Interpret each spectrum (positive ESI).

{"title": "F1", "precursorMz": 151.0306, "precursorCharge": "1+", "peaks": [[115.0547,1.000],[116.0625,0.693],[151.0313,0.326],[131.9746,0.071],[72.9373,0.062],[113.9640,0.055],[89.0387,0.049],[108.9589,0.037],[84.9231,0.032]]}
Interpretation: Composition C9H8Cl+; not identified further. Eluted at 4.2 min. CE 53.
Assigned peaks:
- 89.0387 C7H5+ (C2H3Cl lost)
- 115.0547 C9H7+ (HCl lost)
- 116.0625 C9H8+•
- 151.0313 C9H8Cl+ (precursor)

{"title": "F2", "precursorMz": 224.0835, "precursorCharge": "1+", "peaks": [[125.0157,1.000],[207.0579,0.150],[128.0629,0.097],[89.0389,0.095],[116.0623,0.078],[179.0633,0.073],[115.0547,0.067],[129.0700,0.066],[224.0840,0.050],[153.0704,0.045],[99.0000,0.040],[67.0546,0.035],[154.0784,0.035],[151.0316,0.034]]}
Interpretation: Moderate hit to Norketamine, NC1(c2ccccc2Cl)CCCCC1=O; C12H14ClNO as [M+H]+. The formula is firmer than the structure. Eluted at 4.3 min. CE 53.
Assigned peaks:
- 67.0546 C5H7+
- 115.0547 C9H7+
- 125.0157 C7H6Cl+ (C5H9NO lost)
- 129.0700 C10H9+ (C2H6ClNO lost)
- 151.0316 C9H8Cl+ (C3H7NO lost)
- 179.0633 C11H12Cl+ (CH3NO lost)
- 207.0579 C12H12ClO+ (NH3 lost)
- 224.0840 C12H15ClNO+ (precursor)

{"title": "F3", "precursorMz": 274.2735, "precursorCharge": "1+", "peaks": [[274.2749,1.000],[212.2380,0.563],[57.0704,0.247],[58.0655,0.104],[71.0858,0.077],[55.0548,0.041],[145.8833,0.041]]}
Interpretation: Composition C16H36NO2+; not identified further. Eluted at 4.3 min. CE 53.
Assigned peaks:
- 55.0548 C4H7+
- 57.0704 C4H9+
- 58.0655 C3H8N+
- 71.0858 C5H11+
- 212.2380 C14H30N+ (C2H6O2 lost)
- 274.2749 C16H36NO2+ (precursor)

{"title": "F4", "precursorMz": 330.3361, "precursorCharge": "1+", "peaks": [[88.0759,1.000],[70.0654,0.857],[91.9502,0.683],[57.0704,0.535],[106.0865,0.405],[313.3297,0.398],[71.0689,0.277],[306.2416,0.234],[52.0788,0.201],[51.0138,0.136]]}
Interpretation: Composition C20H44NO2+; not identified further. Eluted at 4.3 min. CE 53.
Assigned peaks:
- 57.0704 C4H9+

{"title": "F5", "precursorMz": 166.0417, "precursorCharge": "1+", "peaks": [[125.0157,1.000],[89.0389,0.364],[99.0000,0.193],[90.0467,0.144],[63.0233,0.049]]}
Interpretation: Composition C9H9ClN+; not identified further. Eluted at 4.3 min. CE 53.
Assigned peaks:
- 63.0233 C5H3+
- 89.0389 C7H5+ (C2H4ClN lost)
- 90.0467 C7H6+•
- 99.0000 C5H4Cl+ (C4H5N lost)
- 125.0157 C7H6Cl+ (C2H3N lost)

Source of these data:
Source: Rattus norvegicus
Acquired on: Thermo Q Exactive Orbitrap
Preparation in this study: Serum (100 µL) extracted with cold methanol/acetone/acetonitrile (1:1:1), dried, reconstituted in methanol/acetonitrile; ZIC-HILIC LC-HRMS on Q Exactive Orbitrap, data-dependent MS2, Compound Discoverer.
Run details: time: 3 weeks treatment; treatment: vehicle (saline); health: control (group housed); material: serum; chromatography: HILIC; SeQuant ZIC-HILIC (150 x 2.1mm,5um)
Data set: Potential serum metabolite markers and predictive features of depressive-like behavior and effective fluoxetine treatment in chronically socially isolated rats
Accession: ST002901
